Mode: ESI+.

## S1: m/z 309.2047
(153.0906, 999) <C9H13O2+>
(247.1686, 599) <C16H23O2+>
(255.2096, 334)
(131.0852, 226) <C10H11+>
(107.0855, 217) <C8H11+>
(273.1477, 214)
(257.1529, 202) <C17H21O2+>
(135.0801, 189) <C9H11O+>
(185.1322, 188)
(245.1527, 170) <C16H21O2+>
Best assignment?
Composition C18H29O4+; not identified further. Confidence 0.93. It comes off at 8.4 min.

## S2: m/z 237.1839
(237.1839, 999) <precursor>
(191.1425, 829) <C13H19O+>
(219.1730, 610)
(147.0804, 598)
(81.0703, 593) <C6H9+>
(109.1012, 519) <C8H13+>
(145.1009, 488)
(95.0858, 482) <C7H11+>
(107.0854, 445) <C8H11+>
(119.0856, 377) <C9H11+>
Identity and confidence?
Likely formula C15H24O2 ([M+H]+, ion C15H25O2+). Confidence 1.00. It comes off at 8.5 min.
Possible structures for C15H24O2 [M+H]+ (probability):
- Capsidiol, C=C(C)C1CC=C2C(O)CC(O)C(C)C2(C)C1: 0.14
- CC(C)=CCCC(C)C12C=CC(C)(CC1)OO2: 0.03
- other: 0.83

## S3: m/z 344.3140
(88.0760, 999) <C4H10NO+>
(60.0450, 988) <C2H6NO+>
(282.2782, 771) <C18H36NO+>
(300.2885, 559) <C18H38NO2+>
(270.2779, 159) <C17H36NO+>
(344.3143, 107) <precursor>
(252.2673, 92) <C17H34N+>
(283.2814, 86)
(264.2678, 79) <C18H34N+>
(95.0858, 68) <C7H11+>
What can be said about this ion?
Likely formula C20H41NO3 ([M+H]+, ion C20H42NO3+). Confidence 0.70. It comes off at 8.5 min.
Possible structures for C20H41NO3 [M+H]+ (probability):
- 4-(hydroxymethyl)-2-methyl-6-tetradecyl-1,3-oxazinan-5-ol, CCCCCCCCCCCCCCC1OC(C)NC(CO)C1O: 0.39
- other: 0.61

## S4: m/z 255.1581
(165.0905, 999) <C10H13O2+>
(181.1214, 202) <C11H17O2+>
(237.1463, 164)
(219.1368, 149) <C14H19O2+>
(95.0858, 129) <C7H11+>
(81.0704, 114) <C6H9+>
(121.1013, 106) <C9H13+>
(109.1013, 97) <C8H13+>
(107.0858, 92) <C8H11+>
(185.1328, 91)
Which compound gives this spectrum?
Composition C14H23O4+; not identified further. Confidence 0.97. It comes off at 8.5 min.

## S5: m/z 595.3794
(296.1958, 999) <C15H26N3O3+>
(211.1434, 676) <C11H19N2O2+>
(183.1487, 593) <C10H19N2O+>
(70.0657, 187) <C4H8N+>
(58.0658, 184) <C3H8N+>
(297.1995, 91)
(136.0757, 66) <C8H10NO+>
(187.1073, 62) <C8H15N2O3+>
(212.1465, 37)
(171.1489, 35)
Annotation?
Likely formula C29H50N6O7 ([M+H]+, ion C29H51N6O7+). Confidence 0.95. It comes off at 8.5 min.

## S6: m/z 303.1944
(131.0854, 999) <C10H11+>
(111.1167, 724) <C8H15+>
(69.0704, 718) <C5H9+>
(161.0956, 676) <C11H13O+>
(303.1947, 674) <precursor>
(133.1009, 600) <C10H13+>
(95.0858, 562) <C7H11+>
(171.0800, 536) <C12H11O+>
(286.2190, 499)
(149.0955, 427) <C10H13O+>
Best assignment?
Composition C19H27O3+; not identified further. Confidence 1.00. It comes off at 8.5 min.

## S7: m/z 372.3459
(60.0450, 999) <C2H6NO+>
(88.0760, 945) <C4H10NO+>
(310.3091, 792) <C20H40NO+>
(328.3190, 484)
(298.3094, 143) <C19H40NO+>
(311.3118, 104)
(280.2992, 100) <C19H38N+>
(329.3214, 98)
(372.3452, 93) <precursor>
(95.0858, 87) <C7H11+>
Best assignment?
Tentative composition C22H46NO3+. Confidence 0.75. It comes off at 8.5 min.

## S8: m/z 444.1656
(199.0859, 999) <C12H11N2O+>
(171.0910, 550) <C11H11N2+>
(228.0759, 291) <C12H10N3O2+>
(200.0897, 75)
(240.0760, 58) <C13H10N3O2+>
(181.0852, 50)
(172.0948, 39)
(229.0789, 22)
What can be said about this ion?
[M+H]+, C24H21N5O4, N1C(=O)C2CC3(O)c4ccccc4N4C(=O)C(C)N(C43)C1(C)c1nc3ccccc3c(=O)n12, BRD-K35234321-001-01-9 [level 2]. Compound class: Organoheterocyclic compounds > Diazanaphthalenes. It comes off at 8.5 min.

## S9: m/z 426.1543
(199.0861, 999) <C12H11N2O+>
(171.0912, 527) <C11H11N2+>
(228.0761, 305) <C12H10N3O2+>
(200.0901, 99)
(138.0550, 55) <C7H8NO2+>
(240.0757, 50) <C13H10N3O2+>
(172.0947, 40)
(95.0857, 33)
(107.0855, 33)
(81.0702, 29)
Best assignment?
Composition C24H20N5O3+; not identified further. Likely class: Diazanaphthalenes. Confidence 1.00. It comes off at 8.5 min.

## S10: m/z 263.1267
(133.0645, 999) <C9H9O+>
(217.1580, 756)
(115.0541, 420) <C9H7+>
(175.1112, 367) <C12H15O+>
(199.1476, 328)
(161.0592, 284) <C10H9O2+>
(117.0699, 194) <C9H9+>
(157.1005, 185) <C12H13+>
(263.1285, 146) <precursor>
(217.1224, 121) <C14H17O2+>
What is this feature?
Likely formula C15H18O4 ([M+H]+, ion C15H19O4+). Confidence 0.96. It comes off at 8.6 min.

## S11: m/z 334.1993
(253.1580, 999) <C18H21O+>
(299.1637, 781) <C19H23O3+>
(317.1740, 568) <C19H25O4+>
(287.1985, 241)
(171.1162, 240) <C13H15+>
(269.1889, 238)
(189.0543, 207) <C11H9O3+>
(315.1942, 203)
(211.1476, 201) <C16H19+>
(189.0906, 190) <C12H13O2+>
What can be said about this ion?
Likely formula C19H24O4 ([M+NH4]+, ion C19H28NO4+). Confidence 0.93. It comes off at 8.6 min.
Possible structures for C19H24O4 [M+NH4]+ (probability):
- CC(=O)c1ccc2c(c1)C(O)CC1C(C)(C(=O)O)CCCC21C: 0.35
- other: 0.65

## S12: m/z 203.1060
(133.0645, 999) <C9H9O+>
(115.0542, 453) <C9H7+>
(175.1113, 280) <C12H15O+>
(117.0698, 193) <C9H9+>
(161.0592, 173) <C10H9O2+>
(157.1008, 168) <C12H13+>
(138.0544, 101)
(105.0700, 87) <C8H9+>
(95.0856, 65) <C7H11+>
(203.1076, 57) <precursor>
Which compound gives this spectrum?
Composition C13H15O2+; not identified further. Confidence 1.00. It comes off at 8.6 min.

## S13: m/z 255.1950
(111.0804, 999) <C7H11O+>
(165.0907, 478)
(121.1011, 434) <C9H13+>
(95.0859, 422) <C7H11+>
(237.1842, 414) <C15H25O2+>
(81.0703, 361) <C6H9+>
(255.1910, 332)
(85.0652, 321) <C5H9O+>
(83.0496, 284) <C5H7O+>
(93.0702, 283) <C7H9+>
Annotation?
Composition C15H27O3+; not identified further. Confidence 1.00. It comes off at 8.6 min.

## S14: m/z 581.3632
(282.1803, 999) <C14H24N3O3+>
(296.1958, 633) <C15H26N3O3+>
(183.1487, 392) <C10H19N2O+>
(197.1279, 365) <C10H17N2O2+>
(211.1434, 345) <C11H19N2O2+>
(169.1329, 310) <C9H17N2O+>
(70.0656, 209) <C4H8N+>
(58.0657, 154) <C3H8N+>
(283.1832, 95)
(367.2667, 93) <C14H35N6O5+>
What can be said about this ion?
Likely formula C28H48N6O7 ([M+H]+, ion C28H49N6O7+). Confidence 0.97. It comes off at 8.6 min.

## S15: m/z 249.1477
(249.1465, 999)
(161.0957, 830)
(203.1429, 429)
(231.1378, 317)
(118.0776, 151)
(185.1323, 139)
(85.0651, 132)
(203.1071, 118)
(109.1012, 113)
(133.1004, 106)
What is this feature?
No confident match or formula. It comes off at 8.6 min.

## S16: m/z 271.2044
(131.0853, 999) <C10H11+>
(157.1008, 579) <C12H13+>
(171.1162, 490) <C13H15+>
(197.1318, 433) <C15H17+>
(109.1012, 386) <C8H13+>
(183.1161, 377) <C14H15+>
(253.1947, 304) <C19H25+>
(211.1473, 253) <C16H19+>
(95.0857, 215) <C7H11+>
(145.1010, 199) <C11H13+>
Annotation?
Composition C19H27O+; not identified further. Likely class: Prenol lipids. Confidence 1.00. It comes off at 8.7 min.

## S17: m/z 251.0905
(205.0853, 999) <C12H13O3+>
(251.0907, 735) <precursor>
(149.0232, 203) <C8H5O3+>
(57.0706, 101) <C4H9+>
(181.0856, 100) <C10H13O3+>
(149.0957, 95) <C10H13O+>
(79.0548, 75) <C6H7+>
(59.0496, 73) <C3H7O+>
(206.0889, 67)
(153.0906, 66) <C9H13O2+>
Annotation?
Likely formula C13H14O5 ([M+H]+, ion C13H15O5+). Confidence 0.90. It comes off at 8.7 min.

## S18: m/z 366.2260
(285.1834, 999) <C19H25O2+>
(151.0751, 410) <C9H11O2+>
(303.1932, 400)
(331.1888, 324) <C20H27O4+>
(267.1743, 292) <C19H23O+>
(349.2006, 269) <C20H29O5+>
(107.0856, 263) <C8H11+>
(313.1768, 260)
(167.1061, 214) <C10H15O2+>
(257.1891, 213) <C18H25O+>
Identity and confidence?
Likely formula C20H28O5 ([M+NH4]+, ion C20H32NO5+). Confidence 0.93. It comes off at 8.7 min.

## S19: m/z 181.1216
(181.1218, 999) <precursor>
(135.1165, 146) <C10H15+>
(163.1114, 128) <C11H15O+>
(89.0600, 105)
(107.0855, 80) <C8H11+>
(121.1013, 60) <C9H13+>
(107.0703, 47)
(93.0700, 46) <C7H9+>
(95.0857, 44) <C7H11+>
(145.1009, 37) <C11H13+>
Annotation?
C11H16O2, [M+H]+: Dihydroactinidiolide or an isomer (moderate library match). CC1(C)CCCC2(C)OC(=O)C=C12. It comes off at 8.7 min.

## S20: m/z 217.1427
(125.0959, 999) <C8H13O+>
(97.1014, 769) <C7H13+>
(107.0856, 429) <C8H11+>
(176.0701, 353)
(135.0801, 294) <C9H11O+>
(153.0906, 213) <C9H13O2+>
(83.0859, 173) <C6H11+>
(79.0546, 172) <C6H7+>
(69.0704, 161) <C5H9+>
(155.0698, 148) <C8H11O3+>
Annotation?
Composition C11H21O4+; not identified further. Confidence 1.00. It comes off at 8.7 min.

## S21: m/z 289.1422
(161.0591, 999) <C10H9O2+>
(289.1430, 239) <precursor>
(243.1380, 215) <C16H19O2+>
(147.0798, 137) <C10H11O+>
(119.0854, 121) <C9H11+>
(243.1725, 112)
(173.0592, 100) <C11H9O2+>
(109.1012, 86) <C8H13+>
(107.0858, 84) <C8H11+>
(95.0857, 81) <C7H11+>
What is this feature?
Composition C17H21O4+; not identified further. Likely class: Prenol lipids. Confidence 1.00. It comes off at 8.7 min.

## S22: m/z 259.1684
(157.1007, 999) <C12H13+>
(213.1630, 877) <C16H21+>
(171.1161, 700) <C13H15+>
(185.1313, 647) <C14H17+>
(131.0851, 471) <C10H11+>
(259.1686, 370) <precursor>
(143.0848, 368) <C11H11+>
(145.1011, 311) <C11H13+>
(159.1168, 269) <C12H15+>
(109.1014, 257) <C8H13+>
Which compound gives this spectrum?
Composition C17H23O2+; not identified further. Confidence 1.00. It comes off at 8.7 min.

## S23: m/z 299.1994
(223.1471, 999) <C17H19+>
(207.1162, 858)
(253.1582, 808) <C18H21O+>
(131.0851, 519) <C10H11+>
(253.1938, 456) <C19H25+>
(299.2012, 450) <precursor>
(133.0642, 439) <C9H9O+>
(171.1162, 438) <C13H15+>
(157.1011, 400) <C12H13+>
(263.1794, 383) <C20H23+>
What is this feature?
Composition C20H27O2+; not identified further. Confidence 1.00. It comes off at 8.7 min.

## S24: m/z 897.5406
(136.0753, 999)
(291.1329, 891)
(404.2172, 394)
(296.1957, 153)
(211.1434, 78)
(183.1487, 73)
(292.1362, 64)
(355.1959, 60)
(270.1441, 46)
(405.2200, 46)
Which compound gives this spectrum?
Unknown. It comes off at 8.8 min.

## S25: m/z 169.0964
(141.1018, 999) <C7H13N2O+>
(169.0970, 307) <precursor>
(139.0862, 192) <C7H11N2O+>
(123.1166, 183)
(123.0915, 139) <C7H11N2+>
(95.0857, 88) <C7H11+>
(124.0757, 77) <C7H10NO+>
(81.0705, 74) <C6H9+>
(97.0762, 72) <C5H9N2+>
(107.0856, 70)
What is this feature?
Composition C8H13N2O2+; not identified further. May be an in-source fragment. Confidence 0.99. It comes off at 8.8 min.

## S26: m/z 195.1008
(195.1012, 999) <precursor>
(107.0857, 142) <C8H11+>
(89.0599, 104)
(149.1317, 26)
(163.0381, 24)
(91.0544, 23) <C7H7+>
(81.0702, 20) <C6H9+>
(109.1014, 19) <C8H13+>
(177.0910, 18) <C11H13O2+>
(79.0546, 18) <C6H7+>
What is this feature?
Composition C11H15O3+; not identified further. Confidence 1.00. It comes off at 8.8 min.

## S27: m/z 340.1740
(263.1269, 999) <C15H19O4+>
(235.1325, 588) <C14H19O3+>
(281.1382, 343) <C15H21O5+>
(217.1216, 305) <C14H17O2+>
(323.1465, 220)
(207.1376, 206) <C13H19O2+>
(189.1264, 143) <C13H17O+>
(264.1307, 92)
(203.1061, 80) <C13H15O2+>
(219.1379, 77) <C14H19O2+>
Which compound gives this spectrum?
Likely formula C17H22O6 ([M+NH4]+, ion C17H26NO6+). Confidence 1.00. It comes off at 8.8 min.

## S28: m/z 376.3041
(118.0497, 999) <C4H8NO3+>
(72.0450, 374) <C3H6NO+>
(340.2833, 184) <C20H38NO3+>
(282.2797, 166) <C18H36NO+>
(310.2730, 153) <C19H36NO2+>
(312.2890, 132) <C19H38NO2+>
(95.0857, 125) <C7H11+>
(81.0702, 125) <C6H9+>
(88.0396, 100) <C3H6NO2+>
(136.0753, 57) <C8H10NO+>
What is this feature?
Composition C20H42NO5+; not identified further. Likely class: Carboxylic acids and derivatives. Confidence 1.00. It comes off at 8.8 min.

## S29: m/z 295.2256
(277.2152, 999) <C18H29O2+>
(67.0548, 836) <C5H7+>
(137.0956, 524) <C9H13O+>
(109.1011, 509) <C8H13+>
(93.0701, 426) <C7H9+>
(125.0959, 422) <C8H13O+>
(81.0703, 414) <C6H9+>
(107.0856, 411) <C8H11+>
(177.1269, 403) <C12H17O+>
(57.0706, 397) <C4H9+>
Identity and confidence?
Composition C18H31O3+; not identified further. Confidence 1.00. It comes off at 8.8 min.

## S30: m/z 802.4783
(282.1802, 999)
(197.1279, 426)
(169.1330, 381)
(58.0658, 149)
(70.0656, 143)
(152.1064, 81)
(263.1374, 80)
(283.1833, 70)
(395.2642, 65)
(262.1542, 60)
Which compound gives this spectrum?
Unknown. It comes off at 8.8 min.

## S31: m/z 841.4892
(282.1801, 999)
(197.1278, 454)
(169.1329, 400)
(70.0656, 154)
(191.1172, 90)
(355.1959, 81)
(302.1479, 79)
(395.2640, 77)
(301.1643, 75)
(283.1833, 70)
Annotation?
No confident match or formula. It comes off at 8.8 min.

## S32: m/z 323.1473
(263.1268, 999) <C15H19O4+>
(217.1217, 860) <C14H17O2+>
(235.1313, 542)
(207.1368, 410) <C13H19O2+>
(189.1265, 396) <C13H17O+>
(175.1115, 200) <C12H15O+>
(81.0702, 168) <C6H9+>
(281.1383, 161) <C15H21O5+>
(203.1062, 148) <C13H15O2+>
(179.1060, 125) <C11H15O2+>
Best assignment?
Likely formula C17H22O6 ([M+H]+, ion C17H23O6+). Confidence 0.92. It comes off at 8.9 min.

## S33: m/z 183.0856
(69.0340, 999) <C4H5O+>
(98.9843, 396)
(105.0334, 324)
(83.0495, 290) <C5H7O+>
(165.0908, 230)
(113.9639, 227)
(95.0857, 202)
(85.0287, 183) <C4H5O2+>
(123.1164, 168)
(109.1012, 159)
Best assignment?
Likely formula C6H14O6 ([M+H]+, ion C6H15O6+). Confidence 0.98. It comes off at 8.9 min.
Possible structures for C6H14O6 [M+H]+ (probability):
- Mannitol, OCC(O)C(O)C(O)C(O)CO: 0.24
- 3-[(1S)-1,2-dihydroxyethoxy]butane-1,2,4-triol, OCC(O)OC(CO)C(O)CO: 0.05
- hexane-1,1,2,3,4,6-hexol, OCCC(O)C(O)C(O)C(O)O: 0.05
- hexane-1,1,1,4,5,6-hexol, OCC(O)C(O)CCC(O)(O)O: 0.03
- other: 0.63

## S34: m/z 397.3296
(95.0858, 999) <C7H11+>
(81.0703, 803) <C6H9+>
(361.3081, 747) <C24H41O2+>
(109.1012, 539) <C8H13+>
(121.1009, 523) <C9H13+>
(67.0548, 506) <C5H7+>
(135.1164, 486) <C10H15+>
(149.1319, 409) <C11H17+>
(57.0705, 403)
(93.0700, 385) <C7H9+>
Best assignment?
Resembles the [M+H]+ spectrum of FA 20:2 (m/z 309.2788); the precursor differs by +C4H8O2. Formula C24H44O4, [M+H]+. Treat the relationship as a lead only. It comes off at 8.9 min.

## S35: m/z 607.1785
(505.1497, 999) <C28H25O9+>
(304.0939, 770) <C16H16O6+•>
(549.1383, 526) <C29H25O11+>
(507.1282, 508) <C27H23O10+>
(465.1148, 382)
(463.1399, 316) <C26H23O8+>
(491.0988, 269)
(489.1181, 240) <C27H21O9+>
(246.0523, 227) <C13H10O5+•>
(547.1582, 215) <C30H27O10+>
What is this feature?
Composition C32H31O12+; not identified further. Likely class: Naphthopyrans. Confidence 0.98. It comes off at 8.9 min.

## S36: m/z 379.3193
(81.0703, 999) <C6H9+>
(95.0857, 946) <C7H11+>
(361.3074, 657)
(93.0701, 632) <C7H9+>
(121.1009, 587) <C9H13+>
(67.0548, 527) <C5H7+>
(135.1165, 479) <C10H15+>
(109.1014, 450) <C8H13+>
(149.1320, 404) <C11H17+>
(107.0856, 388) <C8H11+>
What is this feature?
Composition C24H43O3+; not identified further. Confidence 0.98. It comes off at 8.9 min.

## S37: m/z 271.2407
(271.2410, 999) <precursor>
(149.1320, 442) <C11H17+>
(121.1010, 327) <C9H13+>
(109.1012, 249) <C8H13+>
(123.1167, 233) <C9H15+>
(147.1165, 216) <C11H15+>
(201.1625, 194) <C15H21+>
(159.1165, 182) <C12H15+>
(175.1481, 172) <C13H19+>
(95.0858, 167) <C7H11+>
Which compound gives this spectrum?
Composition C20H31+; not identified further. Confidence 1.00. It comes off at 8.9 min.

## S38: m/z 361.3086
(361.3084, 999) <precursor>
(93.0702, 865) <C7H9+>
(95.0858, 859) <C7H11+>
(121.1010, 850) <C9H13+>
(81.0702, 704) <C6H9+>
(107.0855, 603) <C8H11+>
(67.0547, 597) <C5H7+>
(109.1011, 579) <C8H13+>
(135.1165, 577) <C10H15+>
(79.0547, 435) <C6H7+>
What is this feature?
Composition C24H41O2+; not identified further. Confidence 1.00. Possibly an in-source product of S34. It comes off at 8.9 min.

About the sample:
Organisms in the study include: Bacteria, Fungi
MS platform: Q Exactive Plus
Setting: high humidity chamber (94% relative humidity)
Material: building material coupon swab
Dataset: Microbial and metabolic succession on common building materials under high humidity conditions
Tags: metabolomics, built environment
